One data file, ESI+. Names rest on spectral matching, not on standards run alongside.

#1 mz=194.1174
89.060 (9), 107.051 (4, C7H7O+ loss of C4H9NO), 109.959 (3), 114.129 (2), 133.086 (3), 135.044 (52, C8H7O2+ loss of C3H9N), 136.047 (7), 141.972 (2), 142.980 (2), 150.030 (2), 156.013 (2), 170.975 (4), 172.954 (2), 189.998 (3), 194.117 (100, precursor)
What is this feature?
Composition C11H16NO2+; not identified further. Retention 128 s.

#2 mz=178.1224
88.023 (3), 91.055 (12, C7H7+ loss of C4H9NO), 119.049 (46, C8H7O+ loss of C3H9N), 120.054 (5), 121.066 (3, C8H9O+ loss of C3H7N), 155.977 (3), 172.953 (5), 174.985 (11), 178.122 (100, precursor)
Which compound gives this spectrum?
Composition C11H16NO+; not identified further. Retention 131 s.

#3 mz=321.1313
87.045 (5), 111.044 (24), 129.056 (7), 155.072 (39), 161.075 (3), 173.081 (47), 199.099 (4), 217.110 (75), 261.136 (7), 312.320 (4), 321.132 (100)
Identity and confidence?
No annotation. Retention 132 s.

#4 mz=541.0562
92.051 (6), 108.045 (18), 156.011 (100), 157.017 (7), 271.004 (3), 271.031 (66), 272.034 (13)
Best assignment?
No confident match or formula. Retention 134 s.

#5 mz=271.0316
92.050 (18, C6H6N+ (piece *c1ccc(N)cc1)), 108.045 (34, C6H6NO+), 110.060 (3), 116.028 (3, C3H6N3S+), 156.011 (100, C6H6NO2S+ (piece *S(=O)(=O)c1ccc(N)cc1)), 157.015 (8), 271.031 (12, precursor)
Annotation?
Level 2: sulfamethizole | C9H10N4O2S2 | [M+H]+ | Cc1nnc(NS(=O)(=O)c2ccc(N)cc2)s1. Retention 134 s.

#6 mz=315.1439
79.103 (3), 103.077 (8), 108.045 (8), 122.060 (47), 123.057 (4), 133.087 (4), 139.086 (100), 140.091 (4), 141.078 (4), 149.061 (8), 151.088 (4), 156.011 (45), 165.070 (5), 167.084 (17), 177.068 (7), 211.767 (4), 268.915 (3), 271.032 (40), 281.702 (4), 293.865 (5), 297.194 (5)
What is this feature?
No annotation. Retention 136 s.

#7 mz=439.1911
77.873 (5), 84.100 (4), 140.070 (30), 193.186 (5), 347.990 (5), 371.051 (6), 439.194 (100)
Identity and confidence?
Unassigned. Retention 137 s.

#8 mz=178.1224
88.023 (3), 91.055 (15, C7H7+ loss of C4H9NO), 119.049 (49, C8H7O+ loss of C3H9N), 120.053 (5), 121.066 (2), 154.944 (2), 155.975 (4), 172.952 (5), 174.985 (10), 178.122 (100, precursor)
What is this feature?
Composition C11H16NO+; not identified further. Retention 137 s.

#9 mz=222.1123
79.055 (5, C6H7+), 89.061 (5), 91.055 (7, C7H7+), 93.071 (14, C7H9+), 103.076 (6, C5H11O2+), 113.965 (4), 119.049 (51, C8H7O+), 120.054 (4), 121.066 (21, C8H9O+), 132.960 (5), 135.046 (15, C8H7O2+ loss of C4H9NO), 137.966 (5), 141.960 (5), 155.974 (48), 156.984 (9), 159.971 (5), 163.041 (25, C9H7O3+ loss of C3H9N), 163.077 (8, C10H11O2+ loss of C2H5NO), 165.055 (30, C9H9O3+ loss of C3H7N), 174.995 (6), 176.983 (21), 177.068 (30), 177.957 (30), 178.122 (47, C11H16NO+ loss of CO2), 186.075 (5), 198.978 (4), 199.999 (14), 200.972 (39), 222.112 (100, precursor)
Which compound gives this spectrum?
Composition C12H16NO3+; not identified further. Retention 140 s.

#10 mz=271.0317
92.050 (12, C6H6N+ (piece *c1ccc(N)cc1)), 108.045 (31, C6H6NO+), 110.060 (4), 116.028 (3, C3H6N3S+), 156.011 (100, C6H6NO2S+ (piece *S(=O)(=O)c1ccc(N)cc1)), 157.015 (7), 271.031 (12, precursor)
What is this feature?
Neutral formula C9H10N4O2S2 ([M+H]+); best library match sulfamethizole, SMILES Cc1nnc(NS(=O)(=O)c2ccc(N)cc2)s1. Possibly an in-source product of scan 6. Retention 140 s.

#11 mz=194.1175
89.060 (7), 107.051 (3, C7H7O+ loss of C4H9NO), 109.960 (2), 114.129 (2), 133.088 (2), 135.044 (50, C8H7O2+ loss of C3H9N), 136.047 (6), 142.980 (2), 170.973 (3), 194.117 (100, precursor)
What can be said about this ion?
Composition C11H16NO2+; not identified further. Retention 141 s.

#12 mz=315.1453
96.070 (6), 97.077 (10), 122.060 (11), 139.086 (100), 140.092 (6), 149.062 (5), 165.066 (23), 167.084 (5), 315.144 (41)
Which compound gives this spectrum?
Not annotated. Retention 142 s.

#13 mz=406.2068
111.045 (8, C6H7O2+), 129.056 (6, C6H9O3+), 155.070 (99, C8H11O3+), 173.081 (35, C8H13O4+), 217.110 (25), 218.113 (6), 263.925 (5), 353.288 (6), 359.177 (5), 389.180 (100, C18H29O9+ loss of NH3), 390.191 (23)
What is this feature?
Composition C18H32NO9+; not identified further. Retention 142 s.

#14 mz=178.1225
88.022 (3), 91.055 (13, C7H7+ loss of C4H9NO), 119.049 (52, C8H7O+ loss of C3H9N), 120.054 (5), 121.066 (2), 155.977 (4), 172.952 (4), 174.985 (10), 178.122 (100, precursor)
What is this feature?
Composition C11H16NO+; not identified further. Retention 143 s.

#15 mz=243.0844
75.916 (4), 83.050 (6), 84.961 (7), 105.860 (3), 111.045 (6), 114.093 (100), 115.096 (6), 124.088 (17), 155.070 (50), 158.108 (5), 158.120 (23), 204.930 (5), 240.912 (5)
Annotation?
Unknown. Retention 143 s.

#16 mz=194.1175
89.060 (6), 107.051 (3, C7H7O+ loss of C4H9NO), 109.959 (3), 133.088 (2), 135.044 (51, C8H7O2+ loss of C3H9N), 136.047 (6), 142.980 (2), 170.976 (3), 194.117 (100, precursor)
Which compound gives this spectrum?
Composition C11H16NO2+; not identified further. Retention 147 s.

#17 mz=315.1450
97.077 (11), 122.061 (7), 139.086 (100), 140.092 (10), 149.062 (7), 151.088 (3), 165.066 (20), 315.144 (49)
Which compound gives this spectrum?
Unknown. Retention 147 s.

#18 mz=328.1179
296.091 (100, C17H14NO4+ loss of CH4O), 297.094 (26), 328.117 (10, precursor)
Best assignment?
Likely formula C18H17NO5 ([M+H]+, ion C18H18NO5+). Retention 148 s.

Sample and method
MS platform: Q Exactive
Preparation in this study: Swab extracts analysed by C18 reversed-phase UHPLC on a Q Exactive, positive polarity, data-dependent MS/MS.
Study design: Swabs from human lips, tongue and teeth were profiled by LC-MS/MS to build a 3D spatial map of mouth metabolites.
This injection: run type: standard; method: C18 RP-UHPLC, Q Exactive, positive mode
Title: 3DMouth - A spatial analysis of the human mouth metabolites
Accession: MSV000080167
